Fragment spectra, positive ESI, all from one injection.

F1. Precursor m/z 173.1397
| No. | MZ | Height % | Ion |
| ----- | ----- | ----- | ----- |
| 1 | 60.0451 | 2 |  |
| 2 | 60.0563 | 1 |  |
| 3 | 61.0113 | 1 |  |
| 4 | 72.0450 | 8 |  |
| 5 | 72.0814 | 12 |  |
| 6 | 73.0403 | 1 |  |
| 7 | 113.1076 | 31 | C6H13N2+ loss of CH4N2O |
| 8 | 114.0916 | 100 | C6H12NO+ (piece *CCCCNC(C)=O) |
| 9 | 115.0867 | 11 | C5H11N2O+ loss of C2H6N2 |
| 10 | 131.1177 | 4 | C6H15N2O+ loss of CH2N2 |
| 11 | 156.1132 | 41 | C7H14N3O+ loss of NH3 |
| 12 | 173.1397 | 47 | C7H17N4O+ precursor |
Interpretation: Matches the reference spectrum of Acetylagmatine. Formula C7H16N4O, ion [M+H]+, structure CC(=O)NCCCCN=C(N)N. Elutes at 1.0 min.

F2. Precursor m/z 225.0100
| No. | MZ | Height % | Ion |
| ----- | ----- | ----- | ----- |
| 1 | 61.0113 | 2 |  |
| 2 | 62.0192 | 1 |  |
| 3 | 119.0013 | 6 | C4H4KN2+ loss of C3H6O2S |
| 4 | 137.0117 | 36 | C4H6KN2O+ loss of C3H4OS |
| 5 | 146.9958 | 8 | C5H4KN2O+ loss of C2H6OS |
| 6 | 149.0447 | 3 |  |
| 7 | 155.0222 | 16 | C4H8KN2O2+ loss of C3H2S |
| 8 | 165.0066 | 100 | C5H6KN2O2+ loss of C2H4S |
| 9 | 167.0552 | 9 |  |
| 10 | 183.0171 | 28 |  |
| 11 | 188.0222 | 2 |  |
| 12 | 217.9992 | 4 |  |
| 13 | 225.0098 | 2 | C7H10KN2O2S+ precursor |
Interpretation: Ion formula probably C7H10KN2O2S+. Elutes at 1.0 min.

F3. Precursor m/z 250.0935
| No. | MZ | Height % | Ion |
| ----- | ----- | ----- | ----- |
| 1 | 62.0791 | 1 |  |
| 2 | 81.0707 | 1 |  |
| 3 | 84.0451 | 6 | C4H6NO+ loss of C6H6N4O2 |
| 4 | 136.0618 | 16 | C5H6N5+ loss of C5H6O3 |
| 5 | 148.0617 | 20 | C6H6N5+ loss of C4H6O3 |
| 6 | 175.0860 | 2 |  |
| 7 | 176.0934 | 2 |  |
| 8 | 186.0778 | 6 | C9H8N5+ loss of CH2O2 + H2O |
| 9 | 204.0876 | 8 | C9H10N5O+ loss of CH2O2 |
| 10 | 214.0729 | 2 |  |
| 11 | 223.2274 | 2 |  |
| 12 | 232.0614 | 1 |  |
| 13 | 232.0828 | 100 | C10H10N5O2+ loss of H2O |
| 14 | 250.0936 | 32 | C10H12N5O3+ precursor |
Interpretation: C10H12N5O3+; most likely C10H11N5O3 as [M+H]+. No structure assigned. Elutes at 1.2 min.
Possible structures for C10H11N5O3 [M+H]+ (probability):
- O=C(O)C(=CCNc1ncnc2nc[nH]c12)CO (in silico), p=0.08
- 8,5'-Cyclo-2'-deoxyadenosine, Nc1ncnc2c1nc1n2C2CC(O)C(O2)C1O, p=0.06
- none of these, p=0.86

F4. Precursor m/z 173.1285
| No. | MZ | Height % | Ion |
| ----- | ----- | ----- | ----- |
| 1 | 72.0450 | 7 | C3H6NO+ loss of C5H11NO |
| 2 | 72.0814 | 22 | C4H10N+ loss of C4H7NO2 |
| 3 | 113.1076 | 3 | C6H13N2+ loss of C2H4O2 |
| 4 | 114.0915 | 100 | C6H12NO+ (piece *CCCCNC(C)=O) |
| 5 | 131.1180 | 46 | C6H15N2O+ loss of C2H2O |
| 6 | 173.1286 | 6 | C8H17N2O2+ precursor |
Interpretation: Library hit: N-(4-acetamidobutyl)acetamide; C8H16N2O2; [M+H]+; N(CCCCNC(C)=O)C(C)=O. Class: Carboxylic acids and derivatives. Elutes at 1.4 min.

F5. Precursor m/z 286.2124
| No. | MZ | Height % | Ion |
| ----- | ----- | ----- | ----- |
| 1 | 72.0449 | 11 | C3H6NO+ |
| 2 | 72.0814 | 24 | C4H10N+ |
| 3 | 84.0813 | 4 |  |
| 4 | 114.0916 | 92 | C6H12NO+ loss of C8H16N2O2 |
| 5 | 126.1278 | 19 | C8H16N+ loss of C6H12N2O3 |
| 6 | 131.1182 | 4 | C6H15N2O+ loss of C8H13NO2 |
| 7 | 143.1180 | 6 | C7H15N2O+ loss of C7H13NO2 |
| 8 | 185.1648 | 100 | C10H21N2O+ loss of C4H7NO2 |
| 9 | 226.1907 | 8 |  |
| 10 | 227.1753 | 32 | C12H23N2O2+ loss of C2H5NO |
| 11 | 244.2018 | 60 | C12H26N3O2+ loss of C2H2O |
| 12 | 269.9766 | 4 |  |
| 13 | 271.9780 | 3 |  |
| 14 | 286.2122 | 13 | C14H28N3O3+ precursor |
Interpretation: C14H28N3O3+; most likely C14H27N3O3 as [M+H]+. No structure assigned. Class: Carboxylic acids and derivatives. Elutes at 1.4 min.
Possible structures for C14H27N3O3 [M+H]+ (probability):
- CC(=O)NCCCCN(CCCCNC(C)=O)C(C)=O (in silico), p=0.11
- 6-acetamido-N-(4-acetamidobutyl)hexanamide, CC(=O)NCCCCCC(=O)NCCCCNC(C)=O, p=0.06
- CC(=O)NCCCCNCCCCN(C(C)=O)C(C)=O (in silico), p=0.05
- none of these, p=0.78

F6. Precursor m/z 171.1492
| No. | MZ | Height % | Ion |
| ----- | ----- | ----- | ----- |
| 1 | 55.0548 | 4 | C4H7+ loss of C5H12N2O |
| 2 | 70.0657 | 2 |  |
| 3 | 72.0450 | 41 | C3H6NO+ loss of C6H13N |
| 4 | 83.0860 | 12 | C6H11+ loss of C3H8N2O |
| 5 | 84.0813 | 13 | C5H10N+ loss of C4H9NO |
| 6 | 89.0714 | 52 | C3H9N2O+ loss of C6H10 |
| 7 | 111.0920 | 2 |  |
| 8 | 112.0758 | 3 |  |
| 9 | 115.0874 | 1 |  |
| 10 | 129.1023 | 100 | C6H13N2O+ loss of C3H6 |
| 11 | 141.9703 | 1 |  |
| 12 | 153.1023 | 10 |  |
| 13 | 165.9870 | 2 |  |
| 14 | 171.1492 | 45 | C9H19N2O+ precursor |
Interpretation: C9H19N2O+; most likely C9H18N2O as [M+H]+. No structure assigned. Elutes at 1.5 min.

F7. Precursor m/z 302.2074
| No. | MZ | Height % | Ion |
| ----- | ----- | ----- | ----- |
| 1 | 70.0658 | 95 | C4H8N+ |
| 2 | 84.0814 | 18 | C5H10N+ |
| 3 | 112.0760 | 100 | C6H10NO+ loss of C8H18N2O3 |
| 4 | 114.0917 | 33 | C6H12NO+ loss of C8H16N2O3 |
| 5 | 131.1180 | 8 | C6H15N2O+ loss of C8H13NO3 |
| 6 | 143.1179 | 35 | C7H15N2O+ loss of C7H13NO3 |
| 7 | 173.1282 | 8 | C8H17N2O2+ loss of C6H11NO2 |
| 8 | 183.1494 | 50 | C10H19N2O+ loss of C4H9NO3 |
| 9 | 217.9609 | 15 |  |
| 10 | 217.9868 | 8 |  |
| 11 | 224.1758 | 16 | C12H22N3O+ loss of C2H6O3 |
| 12 | 225.1596 | 26 | C12H21N2O2+ loss of C2H7NO2 |
| 13 | 242.1859 | 21 | C12H24N3O2+ loss of C2H4O2 |
| 14 | 284.1970 | 44 | C14H26N3O3+ loss of H2O |
Interpretation: C14H28N3O4+; most likely C14H27N3O4 as [M+H]+. No structure assigned. Class: Carboxylic acids and derivatives. Elutes at 1.9 min.

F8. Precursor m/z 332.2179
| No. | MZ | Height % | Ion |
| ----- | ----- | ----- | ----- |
| 1 | 72.0449 | 8 | C3H6NO+ |
| 2 | 72.0814 | 23 | C4H10N+ |
| 3 | 114.0916 | 47 | C6H12NO+ |
| 4 | 118.0498 | 11 | C4H8NO3+ |
| 5 | 126.1279 | 17 | C8H16N+ |
| 6 | 160.0968 | 64 | C7H14NO3+ loss of C8H16N2O2 |
| 7 | 185.1649 | 10 | C10H21N2O+ loss of C5H9NO4 |
| 8 | 212.1755 | 27 | C11H22N3O+ loss of C4H8O4 |
| 9 | 227.1749 | 10 |  |
| 10 | 231.1702 | 100 | C11H23N2O3+ loss of C4H7NO2 |
| 11 | 272.1967 | 11 | C13H26N3O3+ loss of C2H4O2 |
| 12 | 273.1805 | 31 |  |
| 13 | 290.2072 | 96 | C13H28N3O4+ loss of C2H2O |
| 14 | 332.2178 | 28 | C15H30N3O5+ precursor |
Interpretation: C15H30N3O5+; most likely C15H29N3O5 as [M+H]+. No structure assigned. Elutes at 2.2 min.

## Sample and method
Sample origin: Nodularia sphaerocarpa PCC 7804
MS platform: Q Exactive HF
Material: culture supernatant
Setting: shaking flask culture
Extract: solid phase extraction
Project: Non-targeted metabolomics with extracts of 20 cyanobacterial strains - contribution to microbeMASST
